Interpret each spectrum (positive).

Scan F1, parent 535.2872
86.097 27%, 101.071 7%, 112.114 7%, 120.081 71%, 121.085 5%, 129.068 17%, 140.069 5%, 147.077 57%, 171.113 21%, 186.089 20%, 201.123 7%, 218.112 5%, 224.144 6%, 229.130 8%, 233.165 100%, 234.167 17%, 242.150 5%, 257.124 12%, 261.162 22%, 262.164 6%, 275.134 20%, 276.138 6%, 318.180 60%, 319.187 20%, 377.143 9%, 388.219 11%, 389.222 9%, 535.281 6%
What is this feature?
Likely formula C25H38N6O7 ([M+H]+, ion C25H39N6O7+). Class: Polypeptides. Observed at 2.8 min.
Fragment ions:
388.219: C16H30N5O6+
319.187: C14H27N2O6+
242.150: C11H20N3O3+
233.165: C14H21N2O+
229.130: C9H17N4O3+
224.144: C16H18N+
201.123: C9H17N2O3+
186.089: C7H12N3O3+
171.113: C8H15N2O2+
147.077: C5H11N2O3+
120.081: C8H10N+
101.071: C4H9N2O+
86.097: C5H12N+

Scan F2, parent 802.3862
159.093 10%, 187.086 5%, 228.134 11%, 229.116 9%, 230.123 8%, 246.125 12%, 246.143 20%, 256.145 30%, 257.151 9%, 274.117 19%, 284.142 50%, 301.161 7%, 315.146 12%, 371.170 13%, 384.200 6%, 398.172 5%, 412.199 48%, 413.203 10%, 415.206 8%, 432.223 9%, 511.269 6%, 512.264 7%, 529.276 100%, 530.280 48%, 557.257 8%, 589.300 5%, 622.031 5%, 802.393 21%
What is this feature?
Likely formula C40H51N9O9 ([M+H]+, ion C40H52N9O9+). Class: Carboxylic acids and derivatives. Observed at 4.1 min.
Structure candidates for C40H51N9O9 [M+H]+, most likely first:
CC(C)C(NC(=O)C(CCC(N)=O)NC(=O)C(Cc1c[nH]c2ccccc12)NC(=O)C1CCCN1C(=O)C(Cc1c[nH]c2ccccc12)NC(=O)C(N)CO)C(=O)O (in silico): 0.18
something else: 0.82
Fragment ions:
802.393: C40H52N9O9+ precursor
589.300: C28H41N6O8+
301.161: C10H25N2O8+
284.142: C18H20O3+•
274.117: C10H12N9O+
256.145: C15H18N3O+
246.125: C13H16N3O2+
228.134: C10H18N3O3+
187.086: C11H11N2O+
159.093: C10H11N2+

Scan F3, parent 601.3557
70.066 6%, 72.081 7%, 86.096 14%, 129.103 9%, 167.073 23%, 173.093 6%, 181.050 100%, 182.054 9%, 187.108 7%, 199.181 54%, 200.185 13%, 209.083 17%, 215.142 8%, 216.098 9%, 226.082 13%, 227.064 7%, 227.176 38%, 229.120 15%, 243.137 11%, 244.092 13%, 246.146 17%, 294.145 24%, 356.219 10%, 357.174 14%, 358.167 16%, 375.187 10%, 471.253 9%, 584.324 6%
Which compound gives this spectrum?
Likely formula C27H48N6O9 ([M+H]+, ion C27H49N6O9+). Observed at 3.3 min.
Fragment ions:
357.174: C10H25N6O8+
356.219: C17H30N3O5+
294.145: C14H20N3O4+
246.146: C10H20N3O4+
244.092: C7H12N6O4+•
243.137: C12H15N6+
227.176: C12H23N2O2+
226.082: C9H12N3O4+
216.098: C8H14N3O4+
209.083: C12H9N4+
199.181: C11H23N2O+
187.108: C8H15N2O3+
181.050: C9H9O4+
173.093: C7H13N2O3+
167.073: C12H9N+•
129.103: C6H13N2O+
86.096: C5H12N+
72.081: C4H10N+

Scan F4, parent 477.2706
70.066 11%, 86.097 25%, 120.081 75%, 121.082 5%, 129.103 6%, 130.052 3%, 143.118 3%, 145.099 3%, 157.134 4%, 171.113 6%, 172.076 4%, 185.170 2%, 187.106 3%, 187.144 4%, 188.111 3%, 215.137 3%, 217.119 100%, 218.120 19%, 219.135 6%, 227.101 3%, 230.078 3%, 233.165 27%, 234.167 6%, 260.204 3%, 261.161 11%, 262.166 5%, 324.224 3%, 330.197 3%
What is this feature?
Likely formula C24H36N4O6 ([M+H]+, ion C24H37N4O6+). Class: Polypeptides. Observed at 3.2 min.
Structure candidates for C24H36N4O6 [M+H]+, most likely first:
CCC(C)C(NC(=O)C(N)Cc1ccccc1)C(=O)N1CCCC1C(=O)NC(C(=O)O)C(C)O (in silico): 0.04
CC(C)CC(NC(=O)C(N)Cc1ccccc1)C(=O)N1CCCC1C(=O)NC(C(=O)O)C(C)O (in silico): 0.04
CC(C)CC(N)C(=O)NC(Cc1ccccc1)C(=O)N1CCCC1C(=O)NC(C(=O)O)C(C)O (in silico): 0.03
something else: 0.89
Fragment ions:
261.161: C15H21N2O2+
233.165: C14H21N2O+
219.135: C9H19N2O4+
217.119: C9H17N2O4+
171.113: C8H15N2O2+
129.103: C6H13N2O+
120.081: C8H10N+
86.097: C5H12N+
70.066: C4H8N+

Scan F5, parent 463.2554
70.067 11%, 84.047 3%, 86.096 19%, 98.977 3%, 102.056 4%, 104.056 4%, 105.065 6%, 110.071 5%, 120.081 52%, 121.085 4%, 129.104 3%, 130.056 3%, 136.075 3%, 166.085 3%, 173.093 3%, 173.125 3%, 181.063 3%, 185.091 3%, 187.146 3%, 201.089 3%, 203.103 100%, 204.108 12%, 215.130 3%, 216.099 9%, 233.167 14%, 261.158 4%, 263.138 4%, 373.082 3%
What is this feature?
Likely formula C23H34N4O6 ([M+H]+, ion C23H35N4O6+). Class: Polypeptides. Observed at 2.9 min.
Structure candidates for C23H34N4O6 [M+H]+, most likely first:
CCC(C)C(NC(=O)C(N)Cc1ccccc1)C(=O)N1CCCC1C(=O)NC(CO)C(=O)O (in silico): 0.07
CC(C)CC(NC(=O)C(N)Cc1ccccc1)C(=O)N1CCCC1C(=O)NC(CO)C(=O)O (in silico): 0.03
something else: 0.90
Fragment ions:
216.099: C8H14N3O4+
203.103: C8H15N2O4+
120.081: C8H10N+
110.071: C5H8N3+
86.096: C5H12N+

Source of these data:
Organism or sample type: Acinonyx jubatus
Acquired on: maXis
Sample: method: C18 UHPLC, maXis Q-TOF, positive mode; extract: 50% methanol; treatment: diet transition phase 2; material: feces
Title: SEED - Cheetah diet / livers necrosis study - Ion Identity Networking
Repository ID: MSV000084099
